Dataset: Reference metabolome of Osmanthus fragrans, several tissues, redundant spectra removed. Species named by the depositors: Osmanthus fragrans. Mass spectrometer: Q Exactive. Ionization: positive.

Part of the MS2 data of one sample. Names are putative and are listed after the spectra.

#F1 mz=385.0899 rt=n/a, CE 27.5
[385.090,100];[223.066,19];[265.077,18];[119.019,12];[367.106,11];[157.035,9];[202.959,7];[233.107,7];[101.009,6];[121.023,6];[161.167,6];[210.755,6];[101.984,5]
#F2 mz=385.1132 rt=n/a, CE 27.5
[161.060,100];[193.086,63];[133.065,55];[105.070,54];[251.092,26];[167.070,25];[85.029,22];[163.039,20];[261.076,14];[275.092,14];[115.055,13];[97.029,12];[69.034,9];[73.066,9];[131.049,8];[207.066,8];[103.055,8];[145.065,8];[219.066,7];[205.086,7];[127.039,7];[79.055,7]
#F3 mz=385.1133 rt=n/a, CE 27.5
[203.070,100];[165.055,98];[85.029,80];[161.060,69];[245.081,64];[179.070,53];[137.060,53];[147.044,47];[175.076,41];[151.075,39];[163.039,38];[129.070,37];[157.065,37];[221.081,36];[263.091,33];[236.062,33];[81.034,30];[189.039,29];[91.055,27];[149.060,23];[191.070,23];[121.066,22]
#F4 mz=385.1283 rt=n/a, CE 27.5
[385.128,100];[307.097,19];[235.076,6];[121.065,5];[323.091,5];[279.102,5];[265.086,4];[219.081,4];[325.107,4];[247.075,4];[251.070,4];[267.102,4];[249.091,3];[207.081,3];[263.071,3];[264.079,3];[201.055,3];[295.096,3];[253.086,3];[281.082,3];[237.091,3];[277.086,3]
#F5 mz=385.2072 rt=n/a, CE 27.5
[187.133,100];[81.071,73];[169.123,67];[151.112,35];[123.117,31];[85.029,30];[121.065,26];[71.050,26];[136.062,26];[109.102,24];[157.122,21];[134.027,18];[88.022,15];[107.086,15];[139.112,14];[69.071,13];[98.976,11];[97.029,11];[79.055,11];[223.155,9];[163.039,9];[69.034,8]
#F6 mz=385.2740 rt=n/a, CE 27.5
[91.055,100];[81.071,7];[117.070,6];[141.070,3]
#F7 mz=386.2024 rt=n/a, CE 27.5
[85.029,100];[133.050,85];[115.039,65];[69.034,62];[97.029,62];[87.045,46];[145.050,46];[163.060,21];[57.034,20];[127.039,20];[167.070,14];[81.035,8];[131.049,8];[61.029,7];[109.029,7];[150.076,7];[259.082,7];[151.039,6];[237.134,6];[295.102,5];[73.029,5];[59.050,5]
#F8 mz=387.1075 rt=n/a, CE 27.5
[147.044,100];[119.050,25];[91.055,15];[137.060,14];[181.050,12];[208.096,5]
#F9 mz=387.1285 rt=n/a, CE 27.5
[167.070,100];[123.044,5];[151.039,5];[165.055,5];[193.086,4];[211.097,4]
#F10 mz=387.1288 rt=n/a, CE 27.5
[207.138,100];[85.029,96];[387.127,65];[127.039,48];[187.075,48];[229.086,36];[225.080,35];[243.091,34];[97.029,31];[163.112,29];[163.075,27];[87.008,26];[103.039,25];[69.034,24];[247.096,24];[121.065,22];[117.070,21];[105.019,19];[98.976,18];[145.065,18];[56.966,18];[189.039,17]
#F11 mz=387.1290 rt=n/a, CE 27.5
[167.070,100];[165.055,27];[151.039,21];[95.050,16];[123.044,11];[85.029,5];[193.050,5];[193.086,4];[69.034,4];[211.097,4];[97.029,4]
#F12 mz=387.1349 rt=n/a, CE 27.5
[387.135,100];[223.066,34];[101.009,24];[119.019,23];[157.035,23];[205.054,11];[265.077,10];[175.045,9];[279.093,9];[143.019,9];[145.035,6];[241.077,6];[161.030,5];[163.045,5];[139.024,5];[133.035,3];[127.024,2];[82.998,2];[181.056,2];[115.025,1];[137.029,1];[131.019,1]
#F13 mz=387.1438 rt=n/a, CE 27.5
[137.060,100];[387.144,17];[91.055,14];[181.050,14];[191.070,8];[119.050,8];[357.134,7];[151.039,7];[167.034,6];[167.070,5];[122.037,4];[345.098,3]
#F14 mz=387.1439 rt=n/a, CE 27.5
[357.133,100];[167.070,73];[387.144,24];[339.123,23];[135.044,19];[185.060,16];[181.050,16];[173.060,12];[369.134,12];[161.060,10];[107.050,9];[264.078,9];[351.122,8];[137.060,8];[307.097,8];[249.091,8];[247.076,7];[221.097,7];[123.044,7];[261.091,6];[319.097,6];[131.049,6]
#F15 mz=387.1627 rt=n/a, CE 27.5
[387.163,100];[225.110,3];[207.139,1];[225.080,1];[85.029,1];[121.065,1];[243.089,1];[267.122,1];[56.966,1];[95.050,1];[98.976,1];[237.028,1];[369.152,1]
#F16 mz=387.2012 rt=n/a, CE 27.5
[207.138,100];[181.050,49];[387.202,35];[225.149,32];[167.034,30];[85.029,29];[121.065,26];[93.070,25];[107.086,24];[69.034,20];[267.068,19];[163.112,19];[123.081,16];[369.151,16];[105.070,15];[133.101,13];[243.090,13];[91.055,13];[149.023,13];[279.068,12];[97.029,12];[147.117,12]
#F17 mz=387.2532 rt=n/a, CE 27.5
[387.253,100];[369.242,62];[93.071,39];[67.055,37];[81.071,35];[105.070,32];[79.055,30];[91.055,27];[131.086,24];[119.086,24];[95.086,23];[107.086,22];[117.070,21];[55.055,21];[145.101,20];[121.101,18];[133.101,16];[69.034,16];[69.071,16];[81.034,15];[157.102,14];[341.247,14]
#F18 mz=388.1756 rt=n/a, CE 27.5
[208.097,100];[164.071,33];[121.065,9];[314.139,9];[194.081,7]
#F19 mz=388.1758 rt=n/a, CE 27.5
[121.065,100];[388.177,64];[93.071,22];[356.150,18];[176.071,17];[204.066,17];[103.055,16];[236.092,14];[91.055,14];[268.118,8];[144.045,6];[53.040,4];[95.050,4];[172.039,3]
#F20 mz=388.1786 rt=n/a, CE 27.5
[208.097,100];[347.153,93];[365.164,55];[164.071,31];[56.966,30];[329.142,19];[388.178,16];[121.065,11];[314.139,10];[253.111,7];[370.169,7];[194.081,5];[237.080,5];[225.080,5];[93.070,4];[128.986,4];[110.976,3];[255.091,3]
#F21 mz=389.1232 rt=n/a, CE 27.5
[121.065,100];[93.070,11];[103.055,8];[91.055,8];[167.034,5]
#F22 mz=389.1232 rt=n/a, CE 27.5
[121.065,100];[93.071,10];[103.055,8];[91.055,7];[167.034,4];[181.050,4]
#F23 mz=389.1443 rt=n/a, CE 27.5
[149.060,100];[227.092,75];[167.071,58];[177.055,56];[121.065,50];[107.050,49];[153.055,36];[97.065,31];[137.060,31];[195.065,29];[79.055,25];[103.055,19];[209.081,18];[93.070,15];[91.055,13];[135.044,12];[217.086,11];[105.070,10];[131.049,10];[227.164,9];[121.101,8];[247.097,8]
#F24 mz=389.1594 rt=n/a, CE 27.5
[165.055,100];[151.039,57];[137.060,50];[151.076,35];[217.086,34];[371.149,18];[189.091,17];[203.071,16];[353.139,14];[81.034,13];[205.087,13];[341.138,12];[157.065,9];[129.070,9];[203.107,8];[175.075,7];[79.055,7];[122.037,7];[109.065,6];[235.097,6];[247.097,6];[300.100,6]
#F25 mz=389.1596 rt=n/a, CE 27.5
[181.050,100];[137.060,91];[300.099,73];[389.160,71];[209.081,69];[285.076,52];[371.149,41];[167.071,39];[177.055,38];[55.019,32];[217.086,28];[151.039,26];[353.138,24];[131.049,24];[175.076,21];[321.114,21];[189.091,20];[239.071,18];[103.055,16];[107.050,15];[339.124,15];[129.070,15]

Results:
F1 (385.0899): Not annotated.
F2 (385.1132): Ion C17H21O10+, likely [M+H]+ of C17H20O10; structure open.
Peak assignments: 275.092 = C15H15O5+ | 261.076 = C14H13O5+ | 251.092 = C13H15O5+ | 219.066 = C12H11O4+ | 207.066 = C11H11O4+ | 205.086 = C12H13O3+ | 193.086 = C11H13O3+ | 167.070 = C9H11O3+ | 163.039 = C9H7O3+ | 161.060 = C10H9O2+ | 145.065 = C10H9O+ | 133.065 = C9H9O+ | 131.049 = C9H7O+ | 127.039 = C6H7O3+ | 115.055 = C9H7+ | 105.070 = C8H9+ | 103.055 = C8H7+ | 97.029 = C5H5O2+ | 85.029 = C4H5O2+ | 79.055 = C6H7+ | 73.066 = C4H9O+ | 69.034 = C4H5O+
F3 (385.1133): Ion C17H21O10+, likely [M+H]+ of C17H20O10; structure open.
Peak assignments: 263.091 = C14H15O5+ | 245.081 = C14H13O4+ | 221.081 = C12H13O4+ | 203.070 = C12H11O3+ | 191.070 = C11H11O3+ | 189.039 = C7H9O6+ | 179.070 = C10H11O3+ | 175.076 = C11H11O2+ | 165.055 = C9H9O3+ | 163.039 = C9H7O3+ | 161.060 = C10H9O2+ | 157.065 = C11H9O+ | 151.075 = C9H11O2+ | 149.060 = C9H9O2+ | 147.044 = C9H7O2+ | 137.060 = C8H9O2+ | 129.070 = C10H9+ | 121.066 = C8H9O+ | 91.055 = C7H7+ | 85.029 = C4H5O2+ | 81.034 = C5H5O+
F4 (385.1283): The ion is C21H21O7+. (p = 0.99).
Peak assignments: 385.128 = C21H21O7+ precursor | 325.107 = C19H17O5+ | 307.097 = C19H15O4+ | 281.082 = C17H13O4+ | 279.102 = C18H15O3+ | 267.102 = C17H15O3+ | 265.086 = C17H13O3+ | 264.079 = C17H12O3+• | 263.071 = C17H11O3+ | 253.086 = C16H13O3+ | 251.070 = C16H11O3+ | 249.091 = C17H13O2+ | 247.075 = C17H11O2+ | 237.091 = C16H13O2+ | 235.076 = C16H11O2+ | 219.081 = C16H11O+ | 207.081 = C15H11O+ | 201.055 = C12H9O3+ | 121.065 = C8H9O+
F5 (385.2072): Ion C16H33O10+, likely [M+H]+ of C16H32O10; structure open. Class: Fatty Acyls. (p = 0.98).
Peak assignments: 223.155 = C10H23O5+ | 187.133 = C10H19O3+ | 169.123 = C10H17O2+ | 163.039 = C9H7O3+ | 157.122 = C9H17O2+ | 151.112 = C10H15O+ | 139.112 = C9H15O+ | 123.117 = C9H15+ | 121.065 = C8H9O+ | 109.102 = C8H13+ | 107.086 = C8H11+ | 97.029 = C5H5O2+ | 85.029 = C4H5O2+ | 81.071 = C6H9+ | 79.055 = C6H7+ | 71.050 = C4H7O+ | 69.071 = C5H9+ | 69.034 = C4H5O+
F6 (385.2740): The ion is C25H37O3+. (p = 0.99).
Peak assignments: 117.070 = C9H9+ | 91.055 = C7H7+ | 81.071 = C6H9+
F7 (386.2024): Ion C15H32NO10+, likely [M+NH4]+ of C15H28O10; structure open. (p = 0.98).
Peak assignments: 237.134 = C10H21O6+ | 167.070 = C9H11O3+ | 163.060 = C6H11O5+ | 151.039 = C8H7O3+ | 150.076 = C5H12NO4+ | 145.050 = C6H9O4+ | 133.050 = C5H9O4+ | 131.049 = C9H7O+ | 127.039 = C6H7O3+ | 115.039 = C5H7O3+ | 109.029 = C6H5O2+ | 97.029 = C5H5O2+ | 87.045 = C4H7O2+ | 85.029 = C4H5O2+ | 81.035 = C5H5O+ | 73.029 = C3H5O2+ | 69.034 = C4H5O+ | 61.029 = C2H5O2+ | 59.050 = C3H7O+ | 57.034 = C3H5O+
F8 (387.1075): Tentative composition C20H19O8+.
Peak assignments: 181.050 = C9H9O4+ | 147.044 = C9H7O2+ | 137.060 = C8H9O2+ | 119.050 = C8H7O+ | 91.055 = C7H7+
Possible structures for C20H18O8 [M+H]+ (probability): O=C(C=Cc1ccc(O)cc1)OC(C(=O)O)C(O)(Cc1ccccc1)C(=O)O (16%) | not listed (84%)
F9 (387.1285): The ion is C17H23O10+.
Peak assignments: 167.070 = C9H11O3+ | 165.055 = C9H9O3+ | 151.039 = C8H7O3+ | 123.044 = C7H7O2+
F10 (387.1288): Unknown.
F11 (387.1290): The ion is C17H23O10+. (p = 0.98).
Peak assignments: 193.086 = C11H13O3+ | 193.050 = C10H9O4+ | 167.070 = C9H11O3+ | 165.055 = C9H9O3+ | 151.039 = C8H7O3+ | 123.044 = C7H7O2+ | 95.050 = C6H7O+ | 85.029 = C4H5O2+
F12 (387.1349): Not annotated.
F13 (387.1438): The ion is C21H23O7+. (p = 1.00).
Peak assignments: 387.144 = C21H23O7+ precursor | 357.134 = C20H21O6+ | 191.070 = C11H11O3+ | 181.050 = C9H9O4+ | 167.070 = C9H11O3+ | 167.034 = C8H7O4+ | 151.039 = C8H7O3+ | 137.060 = C8H9O2+ | 119.050 = C8H7O+ | 91.055 = C7H7+
F14 (387.1439): The ion is C21H23O7+. (p = 0.99).
Peak assignments: 387.144 = C21H23O7+ precursor | 369.134 = C21H21O6+ | 357.133 = C20H21O6+ | 339.123 = C20H19O5+ | 319.097 = C20H15O4+ | 307.097 = C19H15O4+ | 261.091 = C18H13O2+ | 249.091 = C17H13O2+ | 221.097 = C16H13O+ | 185.060 = C12H9O2+ | 181.050 = C9H9O4+ | 173.060 = C11H9O2+ | 167.070 = C9H11O3+ | 161.060 = C10H9O2+ | 137.060 = C8H9O2+ | 135.044 = C8H7O2+ | 131.049 = C9H7O+ | 123.044 = C7H7O2+ | 107.050 = C7H7O+
F15 (387.1627): The ion is C16H28NaO9+. (p = 0.95).
Peak assignments: 387.163 = C16H28NaO9+ precursor | 369.152 = C16H26NaO8+ | 267.122 = C12H20NaO5+ | 225.110 = C10H18NaO4+ | 207.139 = C13H19O2+ | 121.065 = C8H9O+ | 95.050 = C6H7O+ | 85.029 = C4H5O2+
F16 (387.2012): Ion C19H31O8+, likely [M+H]+ of C19H30O8; structure open. (p = 0.92).
Peak assignments: 387.202 = C19H31O8+ precursor | 225.149 = C13H21O3+ | 207.138 = C13H19O2+ | 181.050 = C9H9O4+ | 167.034 = C8H7O4+ | 163.112 = C11H15O+ | 149.023 = C8H5O3+ | 147.117 = C11H15+ | 133.101 = C10H13+ | 123.081 = C8H11O+ | 121.065 = C8H9O+ | 107.086 = C8H11+ | 105.070 = C8H9+ | 97.029 = C5H5O2+ | 93.070 = C7H9+ | 91.055 = C7H7+ | 85.029 = C4H5O2+ | 69.034 = C4H5O+
F17 (387.2532): The ion is C24H35O4+.
Peak assignments: 387.253 = C24H35O4+ precursor | 369.242 = C24H33O3+ | 341.247 = C23H33O2+ | 157.102 = C12H13+ | 145.101 = C11H13+ | 133.101 = C10H13+ | 131.086 = C10H11+ | 121.101 = C9H13+ | 119.086 = C9H11+ | 117.070 = C9H9+ | 107.086 = C8H11+ | 105.070 = C8H9+ | 95.086 = C7H11+ | 93.071 = C7H9+ | 91.055 = C7H7+ | 81.071 = C6H9+ | 81.034 = C5H5O+ | 79.055 = C6H7+ | 69.071 = C5H9+ | 69.034 = C4H5O+ | 67.055 = C5H7+ | 55.055 = C4H7+
F18 (388.1756): The ion is C21H26NO6+. (p = 1.00).
Peak assignments: 314.139 = C18H20NO4+ | 208.097 = C11H14NO3+ | 194.081 = C10H12NO3+ | 164.071 = C9H10NO2+ | 121.065 = C8H9O+
F19 (388.1758): Tentative composition C21H26NO6+. (p = 0.79).
Peak assignments: 388.177 = C21H26NO6+ precursor | 356.150 = C20H22NO5+ | 268.118 = C13H18NO5+ | 236.092 = C12H14NO4+ | 204.066 = C11H10NO3+ | 176.071 = C10H10NO2+ | 144.045 = C9H6NO+ | 121.065 = C8H9O+ | 103.055 = C8H7+ | 93.071 = C7H9+ | 91.055 = C7H7+
F20 (388.1786): No confident match or formula.
F21 (389.1232): Tentative composition C20H21O8+.
Peak assignments: 167.034 = C8H7O4+ | 121.065 = C8H9O+ | 103.055 = C8H7+ | 93.070 = C7H9+ | 91.055 = C7H7+
F22 (389.1232): Tentative composition C20H21O8+.
Peak assignments: 167.034 = C8H7O4+ | 121.065 = C8H9O+ | 103.055 = C8H7+ | 93.071 = C7H9+ | 91.055 = C7H7+
F23 (389.1443): Ion C17H25O10+, likely [M+H]+ of C17H24O10; structure open. (p = 0.84).
Peak assignments: 247.097 = C14H15O4+ | 227.164 = C13H23O3+ | 227.092 = C11H15O5+ | 209.081 = C11H13O4+ | 195.065 = C10H11O4+ | 177.055 = C10H9O3+ | 167.071 = C9H11O3+ | 153.055 = C8H9O3+ | 149.060 = C9H9O2+ | 137.060 = C8H9O2+ | 135.044 = C8H7O2+ | 131.049 = C9H7O+ | 121.101 = C9H13+ | 121.065 = C8H9O+ | 107.050 = C7H7O+ | 105.070 = C8H9+ | 103.055 = C8H7+ | 97.065 = C6H9O+ | 93.070 = C7H9+ | 91.055 = C7H7+ | 79.055 = C6H7+
F24 (389.1594): The ion is C21H25O7+. Class: Furanoid lignans.
Peak assignments: 371.149 = C21H23O6+ | 353.139 = C21H21O5+ | 341.138 = C20H21O5+ | 247.097 = C14H15O4+ | 235.097 = C13H15O4+ | 217.086 = C13H13O3+ | 205.087 = C12H13O3+ | 203.107 = C13H15O2+ | 203.071 = C12H11O3+ | 189.091 = C12H13O2+ | 175.075 = C11H11O2+ | 165.055 = C9H9O3+ | 157.065 = C11H9O+ | 151.076 = C9H11O2+ | 151.039 = C8H7O3+ | 137.060 = C8H9O2+ | 129.070 = C10H9+ | 109.065 = C7H9O+ | 81.034 = C5H5O+ | 79.055 = C6H7+
F25 (389.1596): The ion is C21H25O7+.
Peak assignments: 389.160 = C21H25O7+ precursor | 371.149 = C21H23O6+ | 353.138 = C21H21O5+ | 339.124 = C20H19O5+ | 321.114 = C20H17O4+ | 300.099 = C17H16O5+• | 285.076 = C16H13O5+ | 239.071 = C15H11O3+ | 217.086 = C13H13O3+ | 209.081 = C11H13O4+ | 189.091 = C12H13O2+ | 181.050 = C9H9O4+ | 177.055 = C10H9O3+ | 175.076 = C11H11O2+ | 167.071 = C9H11O3+ | 151.039 = C8H7O3+ | 137.060 = C8H9O2+ | 131.049 = C9H7O+ | 129.070 = C10H9+ | 107.050 = C7H7O+ | 103.055 = C8H7+ | 55.019 = C3H3O+
